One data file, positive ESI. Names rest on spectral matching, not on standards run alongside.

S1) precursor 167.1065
59.0491 [0.38] (C3H7O+)
73.0647 [1.00] (C4H9O+ (loss of C6H6O))
76.0261 [0.06]
79.0539 [0.11] (C6H7+ (loss of C4H8O2))
81.0697 [0.12] (C6H9+ (loss of C4H6O2))
84.9375 [0.06]
84.9594 [0.38]
85.9451 [0.09]
89.0594 [0.34]
93.0698 [0.10] (C7H9+ (loss of C3H6O2))
107.0487 [0.10] (C7H7O+ (loss of C3H8O))
107.0851 [0.10] (C8H11+ (loss of C2H4O2))
111.0203 [0.29]
121.1006 [0.12] (C9H13+ (loss of CH2O2))
125.9641 [0.14]
126.9717 [0.31]
139.0519 [0.07]
142.9669 [0.10]
148.1889 [0.07]
149.0956 [0.09] (C10H13O+ (loss of H2O))
151.0964 [0.08]
167.1073 [0.07] (precursor)
Result: The ion is C10H15O2+. Confidence 1.00. Observed at 637 s.

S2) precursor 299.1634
95.0853 [0.05] (C7H11+)
107.0489 [1.00] (C7H7O+)
108.0523 [0.02]
133.0648 [0.07] (C9H9O+)
137.0594 [0.13] (C8H9O2+)
151.0388 [0.14] (C8H7O3+)
175.0388 [0.02]
253.1952 [0.05]
Result: The ion is C19H23O3+. Likely class: Diarylheptanoids. Confidence 1.00. Observed at 642 s.
Candidates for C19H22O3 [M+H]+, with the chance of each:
- 1,7-bis(4-hydroxyphenyl)-(6E)-6-hepten-3-ol, Oc1ccc(C=CCCC(O)CCc2ccc(O)cc2)cc1, p=0.13
- none of these, p=0.87

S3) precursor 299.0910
67.0541 [0.03]
69.0700 [0.04] (C5H9+)
81.0697 [0.05] (C6H9+)
83.0853 [0.03]
95.0854 [0.11]
107.0489 [1.00] (C7H7O+)
109.1011 [0.05]
125.0969 [0.02]
133.0645 [0.09] (C9H9O+)
137.0594 [0.58] (C8H9O2+)
147.1169 [0.03]
151.0387 [0.75] (C8H7O3+)
152.0427 [0.03]
154.1483 [0.02]
161.0596 [0.02]
175.0389 [0.04] (C10H7O3+)
245.2238 [0.03]
253.1940 [0.06]
263.2000 [0.03]
Result: The ion is C17H15O5+. Likely class: Isoflavonoids. Confidence 1.00. Observed at 643 s.

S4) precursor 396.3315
57.0700 [0.21] (C4H9+)
71.0856 [0.06] (C5H11+)
75.0259 [0.12]
85.1011 [0.07] (C6H13+)
89.0595 [1.00] (C4H9O2+)
130.1586 [0.06]
133.0858 [0.48] (C6H13O3+)
232.7805 [0.07]
239.1486 [0.07] (C10H23O6+)
253.9664 [0.05]
291.8848 [0.06]
336.7449 [0.06]
Result: Ion C20H46NO6+, likely [M+NH4]+ of C20H42O6; structure open. Likely class: Organooxygen compounds. Confidence 0.93. Observed at 648 s.
Candidates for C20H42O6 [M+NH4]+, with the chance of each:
- 2-[2-[2-[2-(2-decoxyethoxy)ethoxy]ethoxy]ethoxy]ethanol, CCCCCCCCCCOCCOCCOCCOCCOCCO, p=0.14
- CCCCCCCCC(C)OCCOCCOCCOCCOCCO, p=0.13
- CCCCCCC(C)CCOCCOCCOCCOCCOCCO, p=0.04
- CCCCCCCC(CC)OCCOCCOCCOCCOCCO, p=0.03
- none of these, p=0.66

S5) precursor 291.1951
55.0543 [0.41] (C4H7+)
57.0700 [0.14] (C4H9+)
63.0076 [0.28] (CH3O3+)
67.0542 [0.10] (C5H7+)
71.0856 [0.09] (C5H11+)
73.0646 [0.39] (C4H9O+)
79.0542 [0.12] (C6H7+)
81.0697 [0.13] (C6H9+)
85.1013 [0.09] (C6H13+)
89.0595 [0.40]
93.0697 [0.15] (C7H9+)
95.0854 [0.14] (C7H11+)
107.0852 [0.10] (C8H11+)
109.1012 [0.27] (C8H13+)
117.0544 [1.00] (C5H9O3+)
151.0753 [0.09] (C9H11O2+)
157.0836 [0.16]
165.0912 [0.38] (C10H13O2+)
175.1119 [0.31] (C12H15O+)
193.1221 [0.49] (C12H17O2+ (loss of C6H10O))
255.2113 [0.10]
291.1953 [0.09] (precursor)
Result: The ion is C18H27O3+. Confidence 0.94. Observed at 657 s.

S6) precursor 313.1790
67.0543 [0.03]
81.0699 [0.02]
91.0541 [0.24] (C7H7+)
107.0489 [1.00] (C7H7O+)
108.0524 [0.04]
109.1011 [0.04]
121.0646 [0.08] (C8H9O+)
147.0801 [0.07] (C10H11O+)
149.0231 [0.10] (C8H5O3+)
Result: Ion formula probably C20H25O3+. Confidence 0.85. Observed at 662 s.

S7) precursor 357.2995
57.0701 [0.08] (C4H9+)
67.0540 [0.29] (C5H7+)
75.0258 [0.21]
79.0540 [0.18] (C6H7+)
81.0698 [0.42] (C6H9+)
83.0851 [0.19] (C6H11+)
93.0697 [0.21] (C7H9+)
95.0854 [0.31] (C7H11+)
107.0853 [0.10] (C8H11+)
109.1009 [0.19] (C8H13+)
118.0773 [0.10]
121.1009 [0.42] (C9H13+)
133.1012 [0.09] (C10H13+)
135.1161 [0.34] (C10H15+)
149.1321 [0.20] (C11H17+)
161.0958 [1.00] (C11H13O+)
162.0989 [0.19]
176.1194 [0.28] (C12H16O+•)
177.0907 [0.44]
249.1843 [0.72]
250.1881 [0.28]
339.2883 [0.10] (C21H39O3+ (loss of H2O))
Result: Ion C21H41O4+, likely [M+H]+ of C21H40O4; structure open. Confidence 0.98. Observed at 662 s.

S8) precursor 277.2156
67.0543 [0.26] (C5H7+)
79.0541 [0.29] (C6H7+)
81.0697 [0.32] (C6H9+)
91.0541 [0.10] (C7H7+)
93.0697 [0.41] (C7H9+)
95.0854 [0.21] (C7H11+)
107.0853 [0.27] (C8H11+)
109.1012 [0.09] (C8H13+)
115.0388 [0.29]
121.1010 [1.00] (C9H13+)
129.0180 [0.22]
131.0854 [0.07] (C10H11+)
133.0497 [0.10]
133.1008 [0.11] (C10H13+)
135.1166 [0.66] (C10H15+)
145.1011 [0.07] (C11H13+)
149.1324 [0.17] (C11H17+)
157.0493 [0.90]
159.1168 [0.07] (C12H15+)
235.1690 [0.41] (C15H23O2+ (loss of C3H6))
259.2042 [0.10] (C18H27O+ (loss of H2O))
277.2161 [0.46] (precursor)
Result: The ion is C18H29O2+. Confidence 1.00. Observed at 664 s.

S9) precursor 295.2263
67.0543 [0.28] (C5H7+)
79.0541 [0.31] (C6H7+)
81.0698 [0.40] (C6H9+)
83.0855 [0.14] (C6H11+)
91.0542 [0.15] (C7H7+)
93.0698 [0.39] (C7H9+)
95.0854 [0.33] (C7H11+)
107.0854 [0.29] (C8H11+)
121.0648 [0.16] (C8H9O+)
121.1010 [1.00] (C9H13+)
133.1011 [0.21] (C10H13+)
135.1166 [0.87] (C10H15+)
147.1168 [0.22] (C11H15+)
149.1322 [0.23] (C11H17+)
151.1116 [0.23] (C10H15O+)
157.0493 [0.24]
159.1165 [0.17] (C12H15+)
161.1320 [0.14] (C12H17+)
165.1273 [0.15] (C11H17O+)
241.1949 [0.15] (C18H25+ (loss of 3 H2O))
259.2057 [0.18] (C18H27O+ (loss of 2 H2O))
277.2158 [0.56] (C18H29O2+ (loss of H2O))
Result: The ion is C18H31O3+. Confidence 1.00. Observed at 665 s.

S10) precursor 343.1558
67.0543 [0.03]
75.0260 [0.83]
81.0697 [0.04] (C6H9+)
93.0367 [0.05]
95.0853 [0.12] (C7H11+)
98.9838 [0.03]
105.0334 [0.88] (C7H5O+)
109.1013 [0.04] (C8H13+)
117.0726 [0.12]
121.1014 [0.03]
127.1275 [0.03]
163.0752 [1.00] (C10H11O2+)
164.0800 [0.04]
256.2094 [0.04]
301.1407 [0.06]
327.0774 [0.04]
Result: The ion is C20H23O5+. Likely class: Benzene and substituted derivatives. Confidence 0.99. Observed at 665 s.
Candidates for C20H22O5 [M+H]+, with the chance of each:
- Di(propylene glycol) dibenzoate, CC(COCC(C)OC(=O)c1ccccc1)OC(=O)c1ccccc1, p=0.30
- 2-(2-benzoyloxypropoxy)propyl benzoate, CC(COC(=O)c1ccccc1)OCC(C)OC(=O)c1ccccc1, p=0.22
- 3-(3-benzoyloxypropoxy)propyl benzoate, O=C(OCCCOCCCOC(=O)c1ccccc1)c1ccccc1, p=0.12
- 2-(1-benzoyloxypropan-2-yloxy)propyl benzoate, CC(COC(=O)c1ccccc1)OC(C)COC(=O)c1ccccc1, p=0.06
- none of these, p=0.30

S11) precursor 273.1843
69.0696 [0.35] (C5H9+)
81.0697 [0.59] (C6H9+)
83.0851 [0.40] (C6H11+)
89.0595 [0.63]
93.0695 [0.33] (C7H9+)
95.0854 [0.56] (C7H11+)
107.0853 [0.30] (C8H11+)
109.1009 [0.38] (C8H13+)
121.1011 [0.62] (C9H13+)
129.0695 [0.81] (C10H9+)
135.1164 [0.68] (C10H15+)
149.1320 [0.48] (C11H17+)
159.1162 [0.55] (C12H15+)
163.1479 [0.42] (C12H19+)
181.1007 [0.30]
185.1321 [0.56] (C14H17+ (loss of C4H8O2))
203.1056 [0.25] (C13H15O2+ (loss of C5H10))
219.2109 [0.31]
227.1791 [0.40] (C17H23+ (loss of CH2O2))
231.2139 [0.17]
237.1627 [1.00] (C18H21+ (loss of 2 H2O))
255.1739 [0.32] (C18H23O+ (loss of H2O))
Result: The ion is C18H25O2+. Confidence 0.99. Observed at 669 s.

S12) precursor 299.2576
55.0545 [0.37] (C4H7+)
67.0543 [0.47] (C5H7+)
69.0699 [1.00] (C5H9+)
79.0542 [0.21] (C6H7+)
81.0698 [0.87] (C6H9+)
83.0854 [0.78] (C6H11+)
93.0698 [0.35] (C7H9+)
95.0854 [0.92] (C7H11+)
97.1011 [0.76] (C7H13+)
107.0854 [0.28] (C8H11+)
109.1011 [0.46] (C8H13+)
111.1167 [0.22] (C8H15+)
119.0854 [0.28] (C9H11+)
121.1010 [0.42] (C9H13+)
123.1168 [0.22] (C9H15+)
133.1011 [0.43] (C10H13+)
135.1166 [0.38] (C10H15+)
147.1166 [0.32] (C11H15+)
149.1326 [0.31] (C11H17+)
161.1323 [0.26] (C12H17+)
175.1479 [0.22]
245.2262 [0.22] (C18H29+ (loss of 3 H2O))
Result: The ion is C18H35O3+. Confidence 1.00. Observed at 671 s.

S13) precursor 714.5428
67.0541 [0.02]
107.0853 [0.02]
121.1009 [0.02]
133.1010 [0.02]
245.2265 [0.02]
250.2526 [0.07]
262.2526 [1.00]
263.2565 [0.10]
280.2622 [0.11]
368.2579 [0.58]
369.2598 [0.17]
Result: Unassigned. Observed at 679 s.

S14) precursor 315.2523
57.0699 [0.15] (C4H9+)
67.0543 [0.46] (C5H7+)
69.0698 [0.39] (C5H9+)
79.0541 [0.11] (C6H7+)
81.0698 [0.73] (C6H9+)
83.0853 [0.39] (C6H11+)
91.0541 [0.35] (C7H7+)
95.0853 [1.00] (C7H11+)
97.1011 [0.29] (C7H13+)
109.1009 [0.55] (C8H13+)
121.1011 [0.43] (C9H13+)
123.1168 [0.11] (C9H15+)
135.1167 [0.54] (C10H15+)
139.1117 [0.28] (C9H15O+)
149.0595 [0.77]
149.1324 [0.39] (C11H17+)
153.1275 [0.23] (C10H17O+)
161.1320 [0.13] (C12H17+)
163.1486 [0.23] (C12H19+)
167.1436 [0.14] (C11H19O+)
177.1636 [0.25]
233.2266 [0.37] (C17H29+ (loss of CH6O4))
Result: Ion C18H35O4+, likely [M+H]+ of C18H34O4; structure open. Confidence 0.72. Observed at 692 s.

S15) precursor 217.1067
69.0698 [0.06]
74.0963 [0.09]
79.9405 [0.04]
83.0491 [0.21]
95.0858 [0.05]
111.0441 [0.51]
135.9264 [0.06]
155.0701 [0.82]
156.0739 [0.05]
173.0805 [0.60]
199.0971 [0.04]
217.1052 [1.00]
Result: No annotation. Observed at 703 s.

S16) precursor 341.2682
55.0544 [0.13] (C4H7+)
67.0543 [0.59] (C5H7+)
69.0698 [0.37] (C5H9+)
75.0259 [0.48]
81.0698 [1.00] (C6H9+)
83.0854 [0.34] (C6H11+)
93.0700 [0.39] (C7H9+)
95.0854 [0.95] (C7H11+)
97.1012 [0.35] (C7H13+)
107.0855 [0.26] (C8H11+)
109.1011 [0.40] (C8H13+)
119.0854 [0.22] (C9H11+)
121.1011 [0.65] (C9H13+)
123.1169 [0.35] (C9H15+)
135.1166 [0.56] (C10H15+)
147.1166 [0.19] (C11H15+)
149.1322 [0.54] (C11H17+)
161.1329 [0.28] (C12H17+)
163.1482 [0.29] (C12H19+)
263.2369 [0.23] (C18H31O+ (loss of C2H6O3))
281.2476 [0.22] (C18H33O2+ (loss of C2H4O2))
301.1408 [0.22]
Result: The ion is C20H37O4+. Confidence 1.00. Observed at 710 s.

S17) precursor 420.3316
57.0699 [0.03]
74.0961 [0.11]
75.0261 [0.20]
93.0367 [0.02]
117.0725 [0.04]
149.0232 [0.03]
149.0449 [0.22] (C5H9O5+)
151.0247 [0.03]
171.1379 [1.00] (C10H19O2+)
172.1415 [0.04]
286.2184 [0.04]
360.2374 [0.05]
Result: Ion C22H46NO6+, likely [M+NH4]+ of C22H42O6; structure open. Confidence 0.93. Observed at 710 s.
Candidates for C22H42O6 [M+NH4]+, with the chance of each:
- Triethylene glycol bis(2-ethylhexanoate), CCCCC(CC)C(=O)OCCOCCOCCOC(=O)C(CC)CCCC, p=0.22
- 2-[2-(2-octanoyloxyethoxy)ethoxy]ethyl octanoate, CCCCCCCC(=O)OCCOCCOCCOC(=O)CCCCCCC, p=0.04
- none of these, p=0.74

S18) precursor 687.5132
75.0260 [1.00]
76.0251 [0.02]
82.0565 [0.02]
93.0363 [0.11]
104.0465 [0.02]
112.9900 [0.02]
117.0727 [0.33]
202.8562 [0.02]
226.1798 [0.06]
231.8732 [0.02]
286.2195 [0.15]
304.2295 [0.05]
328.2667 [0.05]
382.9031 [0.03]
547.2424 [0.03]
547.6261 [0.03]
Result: Unknown. Observed at 716 s.

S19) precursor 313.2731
55.0543 [0.12] (C4H7+)
57.0336 [0.09] (C3H5O+)
57.0701 [0.70] (C4H9+)
67.0541 [0.27] (C5H7+)
69.0699 [0.14] (C5H9+)
71.0854 [0.43] (C5H11+)
81.0697 [0.43] (C6H9+)
83.0853 [0.28] (C6H11+)
85.1008 [0.27] (C6H13+)
91.0541 [0.35] (C7H7+)
95.0852 [0.66] (C7H11+)
97.1010 [0.07] (C7H13+)
103.0748 [0.07] (C5H11O2+)
109.1011 [0.36] (C8H13+)
123.1165 [0.10] (C9H15+)
149.0234 [0.11]
169.9790 [0.06]
230.9959 [0.07]
257.2482 [0.18] (C16H33O2+ (loss of C3H4O))
261.8883 [0.07]
262.0253 [0.07]
313.2726 [1.00] (precursor)
Result: The ion is C19H37O3+. Likely class: Glycerolipids. Confidence 1.00. Observed at 728 s.

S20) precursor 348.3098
55.0545 [0.07]
57.0701 [0.27]
67.0543 [0.22]
69.0698 [0.13]
71.0855 [0.21] (C5H11+)
75.0260 [0.28]
76.0254 [0.07]
77.0227 [0.07]
81.0698 [0.38] (C6H9+)
83.0854 [0.27] (C6H11+)
85.1011 [0.15] (C6H13+)
95.0854 [0.61] (C7H11+)
97.1010 [0.13] (C7H13+)
109.1011 [0.31] (C8H13+)
123.1166 [0.15] (C9H15+)
137.1324 [0.10] (C10H17+)
230.2111 [0.14]
239.2365 [0.07] (C16H31O+)
257.2469 [0.14] (C16H33O2+ (loss of C3H9NO2))
287.2221 [0.11]
313.2730 [1.00] (C19H37O3+ (loss of H2O + NH3))
314.2758 [0.10]
Result: Tentative: MG 16:0 (C19H38O4, [M+NH4]+). Class: monoacylglycerol. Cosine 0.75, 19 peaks. Observed at 728 s.

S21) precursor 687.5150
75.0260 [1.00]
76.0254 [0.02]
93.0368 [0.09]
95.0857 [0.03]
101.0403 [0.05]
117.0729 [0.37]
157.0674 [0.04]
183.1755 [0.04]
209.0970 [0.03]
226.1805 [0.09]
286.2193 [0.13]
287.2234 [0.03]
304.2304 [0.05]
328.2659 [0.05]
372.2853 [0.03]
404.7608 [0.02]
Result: Unassigned. Observed at 731 s.

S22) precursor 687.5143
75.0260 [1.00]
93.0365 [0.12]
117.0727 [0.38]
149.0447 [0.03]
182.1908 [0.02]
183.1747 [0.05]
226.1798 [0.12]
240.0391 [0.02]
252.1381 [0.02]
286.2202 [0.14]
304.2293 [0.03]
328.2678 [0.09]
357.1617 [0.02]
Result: Not annotated. Observed at 742 s.

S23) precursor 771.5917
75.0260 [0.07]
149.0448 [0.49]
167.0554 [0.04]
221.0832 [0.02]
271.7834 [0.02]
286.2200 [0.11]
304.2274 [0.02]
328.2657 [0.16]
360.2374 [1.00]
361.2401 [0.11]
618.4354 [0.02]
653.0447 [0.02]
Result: No confident match or formula. Observed at 765 s.

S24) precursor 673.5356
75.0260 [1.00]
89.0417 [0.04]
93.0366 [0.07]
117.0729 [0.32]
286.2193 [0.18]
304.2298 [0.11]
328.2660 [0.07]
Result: Unknown. Observed at 784 s.

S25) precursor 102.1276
50.0702 [0.02]
58.0653 [0.07] (C3H8N+ (loss of C3H8))
59.0604 [0.09]
60.0446 [0.02]
74.0962 [0.10] (C4H12N+ (loss of C2H4))
102.1276 [1.00] (precursor)
Result: Ion C6H16N+, likely [M+H]+ of C6H15N; structure open. Likely class: Organonitrogen compounds. Confidence 0.94. Observed at 788 s.
Candidates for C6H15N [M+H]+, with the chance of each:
- Triethylamine, CCN(CC)CC, p=0.52
- hexylamine, CCCCCCN, p=0.03
- none of these, p=0.45

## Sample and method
Listed for the study as a whole: Aspergillaceae sp., Meruliaceae sp.
Mass spectrometer: Q Exactive Plus
Run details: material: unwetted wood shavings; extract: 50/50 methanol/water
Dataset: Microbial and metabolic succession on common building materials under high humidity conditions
